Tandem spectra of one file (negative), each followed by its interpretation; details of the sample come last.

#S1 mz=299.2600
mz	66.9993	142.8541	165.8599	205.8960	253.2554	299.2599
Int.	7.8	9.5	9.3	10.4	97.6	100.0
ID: Ion formula C18H35O3-; adduct and structure open. Retention 11.1 min. CE 30.
Peaks:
  299.2599 = C18H35O3- (precursor)
  253.2554 = C17H33O-

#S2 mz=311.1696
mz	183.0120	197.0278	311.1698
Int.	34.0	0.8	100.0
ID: Ion C17H27O3S-, likely [M-H]- of C17H28O3S; structure open. Retention 11.6 min. CE 30.
Chance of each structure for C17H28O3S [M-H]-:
  4-undecan-3-ylbenzenesulfonic acid, CCCCCCCCC(CC)c1ccc(S(=O)(=O)O)cc1 0.13
  4-undecan-6-ylbenzenesulfonic acid, CCCCCC(CCCCC)c1ccc(S(=O)(=O)O)cc1 0.11
  C11-LAS, CCCCCCC(CCCC)c1ccc(S(=O)(=O)O)cc1 0.07
  4-undecan-2-ylbenzenesulfonic acid, CCCCCCCCCC(C)c1ccc(S(=O)(=O)O)cc1 0.07
  none of these 0.62
Peaks:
  311.1698 = C17H27O3S- (precursor)
  183.0120 = C8H7O3S-

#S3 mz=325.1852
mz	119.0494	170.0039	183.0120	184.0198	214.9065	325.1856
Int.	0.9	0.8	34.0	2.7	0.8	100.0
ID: Ion C18H29O3S-, likely [M-H]- of C18H30O3S; structure open. Likely class: Benzene and substituted derivatives. Retention 12.0 min. CE 30.
Chance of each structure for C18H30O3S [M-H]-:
  4-dodecan-3-ylbenzenesulfonic acid, CCCCCCCCCC(CC)c1ccc(S(=O)(=O)O)cc1 0.17
  4-dodecan-6-ylbenzenesulfonic acid, CCCCCCC(CCCCC)c1ccc(S(=O)(=O)O)cc1 0.12
  4-dodecan-2-ylbenzenesulfonic acid, CCCCCCCCCCC(C)c1ccc(S(=O)(=O)O)cc1 0.06
  Dodecylbenzenesulfonic acid, CCCCCCCCCCCCc1ccc(S(=O)(=O)O)cc1 0.05
  none of these 0.60
Peaks:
  325.1856 = C18H29O3S- (precursor)
  183.0120 = C8H7O3S-

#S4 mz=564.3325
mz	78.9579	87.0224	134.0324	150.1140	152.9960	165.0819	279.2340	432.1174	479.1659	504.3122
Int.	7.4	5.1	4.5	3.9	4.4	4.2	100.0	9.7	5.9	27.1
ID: Fragments are those of a lysophosphatidylcholine. Mass fits LPC 18:2, C26H50NO7P, as [M+HCOO]-. Retention 7.4 min. CE 30.
Peaks:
  504.3122 = C25H47NO7P-
  279.2340 = C18H31O2-
  152.9960 = C3H6O5P-

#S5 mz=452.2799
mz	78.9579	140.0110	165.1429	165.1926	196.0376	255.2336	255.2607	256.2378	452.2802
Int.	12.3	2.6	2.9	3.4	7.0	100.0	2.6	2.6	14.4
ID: Lipid: LPE 16:0 (C21H44NO7P, [M-H]-). Retention 7.7 min. CE 30.
Peaks:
  452.2802 = C21H43NO7P- (precursor)
  255.2336 = C16H31O2-

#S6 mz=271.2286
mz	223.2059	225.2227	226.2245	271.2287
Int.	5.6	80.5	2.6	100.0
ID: Ion formula C16H31O3-; adduct and structure open. Retention 9.9 min. CE 30.
Peaks:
  271.2287 = C16H31O3- (precursor)
  225.2227 = C15H29O-

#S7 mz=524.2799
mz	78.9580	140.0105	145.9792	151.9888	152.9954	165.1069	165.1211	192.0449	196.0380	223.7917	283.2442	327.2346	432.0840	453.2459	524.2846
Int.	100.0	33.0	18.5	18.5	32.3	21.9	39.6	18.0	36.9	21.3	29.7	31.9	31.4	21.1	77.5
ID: Level 3: LPE 22:6 | C27H44NO7P | [M-H]-. Retention 7.3 min. CE 30.
Peaks:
  524.2846 = C27H43NO7P- (precursor)
  453.2459 = C27H36NO3P-•
  327.2346 = C22H31O2-
  283.2442 = C21H31-
  196.0380 = C5H11NO5P-

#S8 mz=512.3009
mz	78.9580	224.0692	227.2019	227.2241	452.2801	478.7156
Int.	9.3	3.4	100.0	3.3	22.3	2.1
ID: [M+HCOO]- of LPC 14:0, C22H46NO7P (rule-based lipid annotation). Retention 6.6 min. CE 30.
Peaks:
  452.2801 = C21H43NO7P-
  227.2019 = C14H27O2-

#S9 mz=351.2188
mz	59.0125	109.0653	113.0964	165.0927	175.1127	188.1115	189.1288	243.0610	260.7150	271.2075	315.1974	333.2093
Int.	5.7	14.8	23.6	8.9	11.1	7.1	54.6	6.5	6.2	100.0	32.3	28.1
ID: Level 3: C20H32O5 | [M-H]- | Prostaglandin E2 or isomer | CCCCCC(O)C=CC1C(O)CC(=O)C1CC=CCCCC(=O)O Ambiguous: prostaglandin h2 (CCCCCC(O)C=CC1C2CC(OO2)C1CC=CCCCC(=O)O) fits too. Retention 4.7 min. CE 30.
Peaks:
  333.2093 = C20H29O4-
  315.1974 = C20H27O3-
  271.2075 = C19H27O-
  189.1288 = C13H17O-
  175.1127 = C12H15O-

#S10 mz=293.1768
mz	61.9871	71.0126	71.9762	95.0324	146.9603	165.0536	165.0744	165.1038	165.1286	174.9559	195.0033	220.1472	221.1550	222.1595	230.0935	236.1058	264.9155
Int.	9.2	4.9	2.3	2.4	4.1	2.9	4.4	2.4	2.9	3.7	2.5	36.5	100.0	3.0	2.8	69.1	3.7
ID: Ion C17H25O4-, likely [M-H]- of C17H26O4; structure open. Retention 6.0 min. CE 30.
Chance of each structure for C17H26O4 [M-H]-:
  CC(C)(C)C1=CC(O)(CCC(=O)O)C=C(C(C)(C)C)C1=O 0.36
  CCOC(=O)C1=CC(O)(C(C)(C)C)C(=O)C(C(C)(C)C)=C1 0.04
  (3,5-ditert-butyl-4-hydroxyphenyl) 3-hydroxypropanoate, CC(C)(C)c1cc(OC(=O)CCO)cc(C(C)(C)C)c1O 0.04
  none of these 0.56
Peaks:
  236.1058 = C13H16O4-•
  221.1550 = C14H21O2-
  220.1472 = C14H20O2-•

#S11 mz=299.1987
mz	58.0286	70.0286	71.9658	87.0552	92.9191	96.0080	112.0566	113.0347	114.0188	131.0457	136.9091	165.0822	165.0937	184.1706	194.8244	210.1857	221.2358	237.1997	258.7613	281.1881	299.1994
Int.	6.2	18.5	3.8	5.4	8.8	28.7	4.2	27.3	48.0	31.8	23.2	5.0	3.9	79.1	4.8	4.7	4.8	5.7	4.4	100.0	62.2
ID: Ion C15H27N2O4-, likely [M-H]- of C15H28N2O4; structure open. Retention 5.3 min. CE 30.
Peaks:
  299.1994 = C15H27N2O4- (precursor)
  281.1881 = C15H25N2O3-
  184.1706 = C11H22NO-

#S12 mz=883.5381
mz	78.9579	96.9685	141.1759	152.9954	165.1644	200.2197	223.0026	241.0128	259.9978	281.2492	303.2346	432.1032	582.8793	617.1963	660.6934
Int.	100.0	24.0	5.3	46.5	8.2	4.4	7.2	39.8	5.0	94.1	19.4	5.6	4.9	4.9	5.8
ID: Level 3: PI 18:1_20:4 | C47H81O13P | [M-H]-. Retention 15.1 min. CE 30.
Peaks:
  303.2346 = C20H31O2-
  281.2492 = C18H33O2-
  241.0128 = C6H10O8P-
  223.0026 = C6H8O7P-

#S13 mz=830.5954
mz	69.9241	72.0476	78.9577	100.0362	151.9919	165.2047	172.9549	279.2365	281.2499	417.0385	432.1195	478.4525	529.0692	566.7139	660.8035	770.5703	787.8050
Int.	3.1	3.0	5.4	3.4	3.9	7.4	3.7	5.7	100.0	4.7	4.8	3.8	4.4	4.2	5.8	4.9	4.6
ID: Lipid: PC 18:1_18:1 (C44H84NO8P, [M+HCOO]-). Retention 9.1 min. CE 30.
Peaks:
  770.5703 = C43H81NO8P-
  281.2499 = C18H33O2-

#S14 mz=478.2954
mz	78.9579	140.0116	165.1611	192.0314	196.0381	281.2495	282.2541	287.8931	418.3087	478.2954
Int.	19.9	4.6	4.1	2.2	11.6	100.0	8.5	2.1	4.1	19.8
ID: lysophosphatidylethanolamine; LPE 18:1; C23H46NO7P; [M-H]-. Retention 8.2 min. CE 30.
Peaks:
  478.2954 = C23H45NO7P- (precursor)
  281.2495 = C18H33O2-
  196.0381 = C5H11NO5P-
  140.0116 = C2H7NO4P-

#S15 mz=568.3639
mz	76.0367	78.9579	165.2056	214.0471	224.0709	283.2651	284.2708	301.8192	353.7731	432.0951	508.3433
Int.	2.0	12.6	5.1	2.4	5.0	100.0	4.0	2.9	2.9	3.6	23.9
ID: Fragments are those of a lysophosphatidylcholine. Mass fits LPC 18:0, C26H54NO7P, as [M+HCOO]-. Retention 9.2 min. CE 30.
Peaks:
  508.3433 = C25H51NO7P-
  283.2651 = C18H35O2-
  224.0709 = C7H15NO5P-

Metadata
Source: Homo sapiens
Mass spectrometer: Thermo Q Exactive Orbitrap
Sample metadata: time: 24 h; treatment: normoxia (control); method: negative mode, reversed phase; material: cultured cells; strain: 5637 bladder cancer cell line; chromatography: Reversed phase; Acquity UPLC HSS T3 (150 x 2.1mm,1.8um)
Data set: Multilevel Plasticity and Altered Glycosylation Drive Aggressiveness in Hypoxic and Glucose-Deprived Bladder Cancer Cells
